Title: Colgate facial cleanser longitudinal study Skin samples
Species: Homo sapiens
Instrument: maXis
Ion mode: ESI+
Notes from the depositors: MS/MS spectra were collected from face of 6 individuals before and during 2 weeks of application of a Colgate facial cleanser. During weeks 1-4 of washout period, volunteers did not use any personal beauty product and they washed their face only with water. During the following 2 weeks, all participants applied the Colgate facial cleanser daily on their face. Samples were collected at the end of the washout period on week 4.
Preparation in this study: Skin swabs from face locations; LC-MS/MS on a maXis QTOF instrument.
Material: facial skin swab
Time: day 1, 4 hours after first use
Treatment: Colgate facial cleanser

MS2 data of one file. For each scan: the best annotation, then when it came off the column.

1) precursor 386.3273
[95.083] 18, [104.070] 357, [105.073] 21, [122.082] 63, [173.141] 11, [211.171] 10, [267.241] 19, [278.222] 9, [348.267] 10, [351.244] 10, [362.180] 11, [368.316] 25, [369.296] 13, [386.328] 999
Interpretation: Ion formula C22H44NO4+; adduct and structure open. Likely class: Fatty Acyls. Retention 6.1 min.
Peak assignments: 104.070 C4H10NO2+ | 122.082 C4H12NO3+ | 368.316 C22H42NO3+ loss of H2O | 386.328 C22H44NO4+ (precursor)

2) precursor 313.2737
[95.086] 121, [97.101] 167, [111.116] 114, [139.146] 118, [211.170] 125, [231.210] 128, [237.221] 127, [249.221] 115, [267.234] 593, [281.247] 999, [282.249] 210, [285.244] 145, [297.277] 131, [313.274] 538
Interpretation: Ion formula C19H37O3+; adduct and structure open. Retention 7.5 min.
Peak assignments: 95.086 C7H11+ | 97.101 C7H13+ | 111.116 C8H15+ | 211.170 C13H23O2+ | 231.210 C17H27+ loss of C2H10O3 | 237.221 C16H29O+ loss of C3H8O2 | 249.221 C17H29O+ loss of C2H8O2 | 281.247 C18H33O2+ loss of CH4O | 285.244 C17H33O3+ loss of C2H4 | 313.274 C19H37O3+ (precursor)

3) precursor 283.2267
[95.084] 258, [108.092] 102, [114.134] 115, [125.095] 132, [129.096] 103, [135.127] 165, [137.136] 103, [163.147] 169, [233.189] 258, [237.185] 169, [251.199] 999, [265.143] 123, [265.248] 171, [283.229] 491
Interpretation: Ion formula C17H31O3+; adduct and structure open. Retention 6.7 min.
Peak assignments: 125.095 C8H13O+ | 163.147 C12H19+ | 233.189 C16H25O+ loss of CH6O2 | 237.185 C15H25O2+ loss of C2H6O | 251.199 C16H27O2+ loss of CH4O | 283.229 C17H31O3+ (precursor)
Candidates for C17H30O3 [M+H]+, with the chance of each: 3-oxo-2-pentylcyclopentane-1-hexanoic acid methyl ester, CCCCCC1C(=O)CCC1CCCCCC(=O)OC 18% | methyl 7-(2-butyl-5-oxocyclopentyl)heptanoate, CCCCC1CCC(=O)C1CCCCCCC(=O)OC 8% | something else 74%

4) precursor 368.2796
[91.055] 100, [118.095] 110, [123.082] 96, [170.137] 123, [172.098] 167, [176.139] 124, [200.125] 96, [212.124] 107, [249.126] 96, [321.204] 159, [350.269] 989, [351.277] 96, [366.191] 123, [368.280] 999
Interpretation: Ion formula C21H38NO4+; adduct and structure open. Retention 4.8 min.
Peak assignments: 91.055 C7H7+ | 172.098 C8H14NO3+ | 350.269 C21H36NO3+ loss of H2O | 368.280 C21H38NO4+ (precursor)

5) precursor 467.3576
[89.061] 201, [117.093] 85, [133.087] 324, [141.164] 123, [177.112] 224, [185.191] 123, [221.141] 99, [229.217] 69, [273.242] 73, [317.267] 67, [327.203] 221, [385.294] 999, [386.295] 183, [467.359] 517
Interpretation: Ion C24H51O8+, likely [M+H]+ of C24H50O8; structure open. Likely class: Organooxygen compounds. Retention 6.0 min.
Peak assignments: 89.061 C4H9O2+ | 141.164 C10H21+ | 177.112 C8H17O4+ | 229.217 C14H29O2+ | 273.242 C16H33O3+ | 317.267 C18H37O4+ | 327.203 C14H31O8+ | 385.294 C22H41O5+ loss of C2H10O3 | 467.359 C24H51O8+ (precursor)
Candidates for C24H50O8 [M+H]+, with the chance of each: CCCCCCCCCCOCCOCCOCCOCCOCCOCCOCCO 48% | CC(C)CCCCCCCOCCOCCOCCOCCOCCOCCOCCO 5% | something else 47%

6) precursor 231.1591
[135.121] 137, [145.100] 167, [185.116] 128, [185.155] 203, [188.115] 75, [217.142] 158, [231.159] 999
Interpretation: Ion C12H23O4+, likely [M+H]+ of C12H22O4; structure open. Retention 4.7 min.
Peak assignments: 145.100 C11H13+ loss of CH10O4 | 185.116 C10H17O3+ loss of C2H6O | 185.155 C11H21O2+ loss of CH2O2 | 217.142 C11H21O4+ loss of CH2 | 231.159 C12H23O4+ (precursor)

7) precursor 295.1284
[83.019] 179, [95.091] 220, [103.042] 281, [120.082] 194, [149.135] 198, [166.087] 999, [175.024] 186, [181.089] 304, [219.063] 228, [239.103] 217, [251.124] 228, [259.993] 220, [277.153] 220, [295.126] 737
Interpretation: Ion C14H19N2O5+, likely [M+H]+ of C14H18N2O5; structure open. Retention 1.9 min.
Peak assignments: 120.082 C8H10N+ | 166.087 C9H12NO2+ | 219.063 C12H11O4+ loss of C2H8N2O | 239.103 C11H15N2O4+ loss of C3H4O | 295.126 C14H19N2O5+ (precursor)
Candidates for C14H18N2O5 [M+H]+, with the chance of each: Glutamylphenylalanine, NC(CCC(=O)NC(Cc1ccccc1)C(=O)O)C(=O)O 43% | CC(=O)NC(CO)C(=O)NC(Cc1ccccc1)C(=O)O 5% | something else 52%

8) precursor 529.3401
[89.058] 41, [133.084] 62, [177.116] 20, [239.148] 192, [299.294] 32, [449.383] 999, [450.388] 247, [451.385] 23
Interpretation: Ion C25H53O9S+, likely [M+H]+ of C25H52O9S; structure open. Likely class: Organic sulfuric acids and derivatives. Retention 7.5 min.
Peak assignments: 89.058 C4H9O2+ | 239.148 C10H23O6+ | 449.383 C25H53O6+ loss of SO3
Candidates for C25H52O9S [M+H]+, with the chance of each: CCCCCCCCCCCCCCCOCCOCCOCCOCCOCCOS(=O)(=O)O 46% | something else 54%

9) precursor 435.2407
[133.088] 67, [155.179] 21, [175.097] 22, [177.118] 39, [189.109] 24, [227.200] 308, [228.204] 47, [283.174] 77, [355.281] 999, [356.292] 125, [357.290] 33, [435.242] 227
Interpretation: Ion C19H40NaO7S+, likely [M+Na]+ of C19H40O7S; structure open. Retention 6.3 min.
Peak assignments: 227.200 C14H27O2+ | 355.281 C19H40NaO4+ loss of SO3 | 435.242 C19H40NaO7S+ (precursor)
Candidates for C19H40O7S [M+Na]+, with the chance of each: 2-[2-(2-tridecoxyethoxy)ethoxy]ethyl hydrogen sulfate, CCCCCCCCCCCCCOCCOCCOCCOS(=O)(=O)O 46% | something else 54%
